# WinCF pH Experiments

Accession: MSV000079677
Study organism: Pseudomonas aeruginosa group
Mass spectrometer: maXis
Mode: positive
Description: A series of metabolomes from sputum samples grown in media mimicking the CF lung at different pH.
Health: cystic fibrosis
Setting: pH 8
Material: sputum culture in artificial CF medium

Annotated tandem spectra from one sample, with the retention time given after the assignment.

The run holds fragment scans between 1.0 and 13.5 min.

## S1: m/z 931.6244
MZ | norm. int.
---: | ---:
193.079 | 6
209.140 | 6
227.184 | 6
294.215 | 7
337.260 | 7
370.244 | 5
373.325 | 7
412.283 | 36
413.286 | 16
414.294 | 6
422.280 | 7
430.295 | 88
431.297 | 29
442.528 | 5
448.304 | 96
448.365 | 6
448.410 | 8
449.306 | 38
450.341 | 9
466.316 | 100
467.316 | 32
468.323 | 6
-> The ion is C52H87N2O12+. Class: Steroids and steroid derivatives. RT = 4.71 min.
Peak formulas, by exact mass: 467.316 C30H43O4+ | 466.316 C26H44NO6+ | 450.341 C23H48NO7+ | 448.304 C26H42NO5+ | 430.295 C26H40NO4+ | 412.283 C26H38NO3+ | 370.244 C16H36NO8+

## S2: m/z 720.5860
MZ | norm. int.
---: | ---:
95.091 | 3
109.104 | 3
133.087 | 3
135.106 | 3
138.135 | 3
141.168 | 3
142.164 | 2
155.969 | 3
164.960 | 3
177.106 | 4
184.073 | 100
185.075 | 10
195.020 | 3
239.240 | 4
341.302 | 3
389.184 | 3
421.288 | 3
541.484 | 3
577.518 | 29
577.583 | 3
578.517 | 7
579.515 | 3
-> Level 3: PC O-32:0 | C40H82NO7P | [M+H]+. RT = 7.56 min.
Peak formulas, by exact mass: 577.518 C37H69O4+ | 184.073 C5H15NO4P+

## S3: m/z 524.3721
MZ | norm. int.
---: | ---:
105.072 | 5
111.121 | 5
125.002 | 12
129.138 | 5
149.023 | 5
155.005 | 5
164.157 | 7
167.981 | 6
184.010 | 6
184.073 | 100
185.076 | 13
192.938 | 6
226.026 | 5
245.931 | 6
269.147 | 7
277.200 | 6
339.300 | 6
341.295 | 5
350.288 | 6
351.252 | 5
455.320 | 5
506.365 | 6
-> The ion is C26H55NO7P+. Class: Glycerophospholipids. RT = 6.86 min.
Peak formulas, by exact mass: 184.073 C5H15NO4P+ | 149.023 C8H5O3+

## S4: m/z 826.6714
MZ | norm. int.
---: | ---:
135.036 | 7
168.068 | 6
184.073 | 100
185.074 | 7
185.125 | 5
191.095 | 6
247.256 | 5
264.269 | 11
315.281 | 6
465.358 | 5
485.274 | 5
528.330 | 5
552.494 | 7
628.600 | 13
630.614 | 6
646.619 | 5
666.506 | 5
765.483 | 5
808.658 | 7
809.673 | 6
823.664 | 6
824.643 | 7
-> Lipid: PC O-40:3 (C48H92NO7P, [M+H]+). Only the total of carbons and double bonds is known. RT = 7.91 min.
Peak formulas, by exact mass: 808.658 C48H91NO6P+ | 630.614 C42H80NO2+ | 628.600 C42H78NO2+ | 264.269 C18H34N+ | 184.073 C5H15NO4P+

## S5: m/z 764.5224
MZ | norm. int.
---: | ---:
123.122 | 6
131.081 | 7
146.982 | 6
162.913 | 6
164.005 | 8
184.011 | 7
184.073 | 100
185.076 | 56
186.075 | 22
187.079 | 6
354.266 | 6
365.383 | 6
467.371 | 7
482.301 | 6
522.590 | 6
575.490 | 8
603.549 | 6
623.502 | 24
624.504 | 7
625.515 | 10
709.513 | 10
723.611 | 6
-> The ion is C43H75NO8P+. Class: Glycerophospholipids. RT = 8.94 min.
Peak formulas, by exact mass: 709.513 C41H74O7P+ | 625.515 C41H69O4+ | 623.502 C41H67O4+ | 482.301 C26H45NO5P+ | 467.371 C28H51O5+ | 184.073 C5H15NO4P+

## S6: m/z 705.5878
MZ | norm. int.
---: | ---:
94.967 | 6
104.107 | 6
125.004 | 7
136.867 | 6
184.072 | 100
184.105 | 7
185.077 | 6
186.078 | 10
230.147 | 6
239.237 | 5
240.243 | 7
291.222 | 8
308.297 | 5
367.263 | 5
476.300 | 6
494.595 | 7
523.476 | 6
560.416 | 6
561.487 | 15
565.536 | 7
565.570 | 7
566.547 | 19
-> Lipid: SM 34:0;O2 (C39H81N2O6P, [M+H]+). RT = 9.08 min.
Peak formulas, by exact mass: 566.547 C36H72NO3+ | 239.237 C16H31O+ | 184.072 C5H15NO4P+ | 104.107 C5H14NO+

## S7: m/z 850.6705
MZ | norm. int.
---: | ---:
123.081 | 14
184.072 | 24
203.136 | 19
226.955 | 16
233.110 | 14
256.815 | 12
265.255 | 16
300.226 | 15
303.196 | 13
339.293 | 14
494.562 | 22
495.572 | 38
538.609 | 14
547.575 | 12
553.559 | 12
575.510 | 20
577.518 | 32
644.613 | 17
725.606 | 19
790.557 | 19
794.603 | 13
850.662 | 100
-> Level 3: PC O-42:5 | C50H92NO7P | [M+H]+. RT = 13.06 min.
Peak formulas, by exact mass: 850.662 C50H93NO7P+ precursor | 794.603 C46H85NO7P+ | 644.613 C39H83NO3P+ | 577.518 C37H69O4+ | 553.559 C39H71N+• | 494.562 C34H72N+ | 339.293 C24H37N+• | 303.196 C19H27O3+ | 184.072 C5H15NO4P+ | 123.081 C8H11O+

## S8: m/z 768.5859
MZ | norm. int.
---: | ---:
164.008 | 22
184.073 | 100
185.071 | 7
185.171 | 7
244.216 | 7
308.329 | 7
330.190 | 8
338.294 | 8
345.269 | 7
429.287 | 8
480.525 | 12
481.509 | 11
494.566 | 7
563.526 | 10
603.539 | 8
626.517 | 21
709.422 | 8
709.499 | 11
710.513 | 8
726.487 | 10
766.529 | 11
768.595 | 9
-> ether phosphatidylcholine; PC O-36:4; C44H82NO7P; [M+H]+. RT = 9.19 min.
Peak formulas, by exact mass: 768.595 C44H83NO7P+ precursor | 710.513 C40H73NO7P+ | 494.566 C34H72N+ | 308.329 C21H42N+ | 184.073 C5H15NO4P+

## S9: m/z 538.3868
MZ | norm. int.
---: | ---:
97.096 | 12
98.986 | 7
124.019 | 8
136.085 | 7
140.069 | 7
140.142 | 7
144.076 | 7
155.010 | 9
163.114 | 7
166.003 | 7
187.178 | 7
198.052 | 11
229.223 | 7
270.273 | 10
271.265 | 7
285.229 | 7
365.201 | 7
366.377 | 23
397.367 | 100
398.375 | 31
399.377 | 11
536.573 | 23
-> Lipid: LPE 22:0 (C27H56NO7P, [M+H]+). RT = 8.24 min.
Peak formulas, by exact mass: 397.367 C25H49O3+ | 271.265 C17H35O2+ | 198.052 C5H13NO5P+ | 155.010 C3H8O5P+ | 140.142 C9H18N+ | 140.069 C7H10NO2+

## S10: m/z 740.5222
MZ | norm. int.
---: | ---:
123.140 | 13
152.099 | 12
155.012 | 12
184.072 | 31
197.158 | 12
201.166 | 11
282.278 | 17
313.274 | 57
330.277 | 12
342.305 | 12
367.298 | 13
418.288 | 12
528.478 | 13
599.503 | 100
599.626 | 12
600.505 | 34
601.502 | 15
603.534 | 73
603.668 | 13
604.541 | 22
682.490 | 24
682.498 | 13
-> The ion is C41H75NO8P+. Class: Glycerophospholipids. RT = 9.10 min.
Peak formulas, by exact mass: 682.490 C39H71O7P+• | 603.534 C39H71O4+ | 599.503 C39H67O4+ | 528.478 C35H62NO2+ | 313.274 C19H37O3+ | 282.278 C18H36NO+ | 184.072 C5H15NO4P+

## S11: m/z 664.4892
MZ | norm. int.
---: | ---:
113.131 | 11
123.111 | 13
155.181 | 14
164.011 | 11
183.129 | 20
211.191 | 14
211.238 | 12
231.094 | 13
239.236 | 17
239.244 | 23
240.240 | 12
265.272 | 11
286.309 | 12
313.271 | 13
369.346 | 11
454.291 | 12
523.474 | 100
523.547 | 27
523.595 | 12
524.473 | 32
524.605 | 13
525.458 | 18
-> Fragments are those of a phosphatidylethanolamine. Mass fits PE 30:0, C35H70NO8P, as [M+H]+. RT = 9.60 min.
Peak formulas, by exact mass: 523.474 C33H63O4+ | 454.291 C21H45NO7P+ | 286.309 C18H40NO+ | 239.236 C16H31O+ | 164.011 C4H7NO4P+

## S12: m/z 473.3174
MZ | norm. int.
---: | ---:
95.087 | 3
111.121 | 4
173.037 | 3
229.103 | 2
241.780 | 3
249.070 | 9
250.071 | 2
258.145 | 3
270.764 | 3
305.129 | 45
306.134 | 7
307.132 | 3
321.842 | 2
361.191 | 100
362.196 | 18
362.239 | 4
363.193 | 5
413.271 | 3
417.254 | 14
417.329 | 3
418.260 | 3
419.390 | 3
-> C29H46O3P+; most likely C29H45O3P as [M+H]+. No structure assigned. Class: Benzene and substituted derivatives. RT = 8.98 min.
Peak formulas, by exact mass: 417.254 C25H38O3P+ | 361.191 C21H30O3P+ | 305.129 C17H22O3P+
Possible structures for C29H45O3P [M+H]+ (probability): CC(C)(C)c1ccc(OP(C)(=O)Oc2ccc(C(C)(C)C)cc2C(C)(C)C)c(C(C)(C)C)c1, p=0.25 | bis(2,4-ditert-butylphenyl) methyl phosphite, COP(Oc1ccc(C(C)(C)C)cc1C(C)(C)C)Oc1ccc(C(C)(C)C)cc1C(C)(C)C, p=0.14 | Cc1cc(C(C)(C)C)c(OP(O)Oc2ccc(C(C)(C)C)cc2C(C)(C)C)c(C(C)(C)C)c1, p=0.11 | something else, p=0.50
